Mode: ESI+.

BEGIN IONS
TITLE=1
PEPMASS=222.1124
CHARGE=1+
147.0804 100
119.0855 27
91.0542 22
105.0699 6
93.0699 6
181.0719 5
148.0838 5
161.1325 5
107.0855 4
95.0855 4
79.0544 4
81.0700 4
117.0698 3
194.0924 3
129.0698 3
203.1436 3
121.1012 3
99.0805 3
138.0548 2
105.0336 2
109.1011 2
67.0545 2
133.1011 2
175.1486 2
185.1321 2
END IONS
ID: Composition C12H16NO3+; not identified further. Estimated probability 1.00. tR 231 s.
Peak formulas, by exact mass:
- m/z 91.0542 C7H7+ (C5H9NO3 lost)
- m/z 93.0699 C7H9+ (C5H7NO3 lost)
- m/z 95.0855 C7H11+ (C5H5NO3 lost)
- m/z 105.0699 C8H9+ (C4H7NO3 lost)
- m/z 107.0855 C8H11+ (C4H5NO3 lost)
- m/z 119.0855 C9H11+ (C3H5NO3 lost)
- m/z 147.0804 C10H11O+ (C2H5NO2 lost)

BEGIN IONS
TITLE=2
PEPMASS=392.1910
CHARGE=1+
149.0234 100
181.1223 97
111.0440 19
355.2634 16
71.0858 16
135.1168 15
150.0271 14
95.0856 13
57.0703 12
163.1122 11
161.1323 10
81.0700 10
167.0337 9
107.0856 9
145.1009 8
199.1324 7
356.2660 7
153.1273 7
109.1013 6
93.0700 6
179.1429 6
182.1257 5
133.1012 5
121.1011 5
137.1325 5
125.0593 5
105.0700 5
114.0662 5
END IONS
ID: Ion C17H30NO9+, likely [M+NH4]+ of C17H26O9; structure open. Estimated probability 0.93. tR 232 s.
Peak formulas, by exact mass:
- m/z 57.0703 C4H9+
- m/z 71.0858 C5H11+
- m/z 81.0700 C6H9+
- m/z 93.0700 C7H9+
- m/z 95.0856 C7H11+
- m/z 105.0700 C8H9+
- m/z 107.0856 C8H11+
- m/z 109.1013 C8H13+
- m/z 111.0440 C6H7O2+
- m/z 121.1011 C9H13+
- m/z 125.0593 C7H9O2+
- m/z 133.1012 C10H13+
- m/z 135.1168 C10H15+
- m/z 137.1325 C10H17+
- m/z 145.1009 C11H13+
- m/z 149.0234 C8H5O3+
- m/z 153.1273 C10H17O+
- m/z 161.1323 C12H17+
- m/z 163.1122 C11H15O+
- m/z 167.0337 C8H7O4+
- m/z 179.1429 C12H19O+
- m/z 181.1223 C11H17O2+
- m/z 199.1324 C11H19O3+ (C6H11NO6 lost)

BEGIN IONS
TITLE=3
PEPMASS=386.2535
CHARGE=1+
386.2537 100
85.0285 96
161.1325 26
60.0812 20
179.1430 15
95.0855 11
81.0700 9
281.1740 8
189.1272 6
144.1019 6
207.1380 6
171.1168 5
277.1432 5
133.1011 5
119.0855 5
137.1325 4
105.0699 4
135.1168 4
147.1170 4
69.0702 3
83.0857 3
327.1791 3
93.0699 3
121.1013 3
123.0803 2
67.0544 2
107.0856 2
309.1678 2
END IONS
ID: Lipid: CAR 13:2;O2 (C20H35NO6, [M+H]+). tR 232 s.
Peak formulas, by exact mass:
- m/z 60.0812 C3H10N+
- m/z 81.0700 C6H9+
- m/z 85.0285 C4H5O2+
- m/z 95.0855 C7H11+
- m/z 105.0699 C8H9+
- m/z 119.0855 C9H11+
- m/z 133.1011 C10H13+
- m/z 135.1168 C10H15+
- m/z 137.1325 C10H17+
- m/z 144.1019 C7H14NO2+
- m/z 161.1325 C12H17+
- m/z 171.1168 C13H15+
- m/z 179.1430 C12H19O+
- m/z 189.1272 C13H17O+ (C7H19NO5 lost)
- m/z 207.1380 C13H19O2+ (C7H17NO4 lost)
- m/z 281.1740 C16H25O4+ (C4H11NO2 lost)
- m/z 386.2537 C20H36NO6+ (precursor)

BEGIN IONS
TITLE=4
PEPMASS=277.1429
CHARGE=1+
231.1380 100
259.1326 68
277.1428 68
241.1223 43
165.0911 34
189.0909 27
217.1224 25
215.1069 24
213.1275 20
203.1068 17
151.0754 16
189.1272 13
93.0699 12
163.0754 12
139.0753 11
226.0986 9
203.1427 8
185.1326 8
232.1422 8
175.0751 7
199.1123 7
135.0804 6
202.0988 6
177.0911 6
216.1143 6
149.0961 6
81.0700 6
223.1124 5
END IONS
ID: Composition C16H21O4+; not identified further. Estimated probability 1.00. tR 232 s.
Peak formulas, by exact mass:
- m/z 81.0700 C6H9+ (C10H12O4 lost)
- m/z 93.0699 C7H9+ (C9H12O4 lost)
- m/z 135.0804 C9H11O+ (C7H10O3 lost)
- m/z 139.0753 C8H11O2+ (C8H10O2 lost)
- m/z 149.0961 C10H13O+ (C6H8O3 lost)
- m/z 151.0754 C9H11O2+ (C7H10O2 lost)
- m/z 163.0754 C10H11O2+ (C6H10O2 lost)
- m/z 165.0911 C10H13O2+ (C6H8O2 lost)
- m/z 175.0751 C11H11O2+ (C5H10O2 lost)
- m/z 177.0911 C11H13O2+ (C5H8O2 lost)
- m/z 185.1326 C14H17+ (C2H4O4 lost)
- m/z 189.0909 C12H13O2+ (C4H8O2 lost)
- m/z 189.1272 C13H17O+ (C3H4O3 lost)
- m/z 199.1123 C14H15O+ (C2H6O3 lost)
- m/z 203.1068 C13H15O2+ (C3H6O2 lost)
- m/z 203.1427 C14H19O+ (C2H2O3 lost)
- m/z 213.1275 C15H17O+ (CH2O2 + H2O lost)
- m/z 215.1069 C14H15O2+ (C2H6O2 lost)
- m/z 217.1224 C14H17O2+ (C2H4O2 lost)
- m/z 223.1124 C16H15O+ (3 H2O lost)
- m/z 231.1380 C15H19O2+ (CH2O2 lost)
- m/z 241.1223 C16H17O2+ (2 H2O lost)
- m/z 259.1326 C16H19O3+ (H2O lost)
- m/z 277.1428 C16H21O4+ (precursor)

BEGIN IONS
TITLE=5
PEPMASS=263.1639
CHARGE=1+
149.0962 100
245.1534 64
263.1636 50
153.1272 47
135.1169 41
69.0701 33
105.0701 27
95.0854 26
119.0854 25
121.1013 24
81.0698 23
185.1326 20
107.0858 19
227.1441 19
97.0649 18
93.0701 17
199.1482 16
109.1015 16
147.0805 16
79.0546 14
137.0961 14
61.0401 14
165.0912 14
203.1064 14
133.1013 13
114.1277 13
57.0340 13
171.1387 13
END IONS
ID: Composition C16H23O3+; not identified further. Estimated probability 1.00. tR 233 s.
Peak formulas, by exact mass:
- m/z 57.0340 C3H5O+
- m/z 69.0701 C5H9+ (C11H14O3 lost)
- m/z 79.0546 C6H7+ (C10H16O3 lost)
- m/z 81.0698 C6H9+ (C10H14O3 lost)
- m/z 93.0701 C7H9+ (C9H14O3 lost)
- m/z 95.0854 C7H11+ (C9H12O3 lost)
- m/z 97.0649 C6H9O+ (C10H14O2 lost)
- m/z 105.0701 C8H9+ (C8H14O3 lost)
- m/z 107.0858 C8H11+ (C8H12O3 lost)
- m/z 109.1015 C8H13+ (C8H10O3 lost)
- m/z 119.0854 C9H11+ (C7H12O3 lost)
- m/z 121.1013 C9H13+ (C7H10O3 lost)
- m/z 133.1013 C10H13+ (C6H10O3 lost)
- m/z 135.1169 C10H15+ (C6H8O3 lost)
- m/z 137.0961 C9H13O+ (C7H10O2 lost)
- m/z 147.0805 C10H11O+ (C6H12O2 lost)
- m/z 149.0962 C10H13O+ (C6H10O2 lost)
- m/z 153.1272 C10H17O+ (C6H6O2 lost)
- m/z 165.0912 C10H13O2+ (C6H10O lost)
- m/z 171.1387 C10H19O2+ (C6H4O lost)
- m/z 185.1326 C14H17+ (C2H6O3 lost)
- m/z 199.1482 C15H19+ (CH2O2 + H2O lost)
- m/z 203.1064 C13H15O2+ (C3H8O lost)
- m/z 245.1534 C16H21O2+ (H2O lost)
- m/z 263.1636 C16H23O3+ (precursor)

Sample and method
Organism or sample type: Homo sapiens
MS platform: Q Exactive
This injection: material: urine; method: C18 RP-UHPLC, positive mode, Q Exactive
Title: IIN - Seed Urine Data
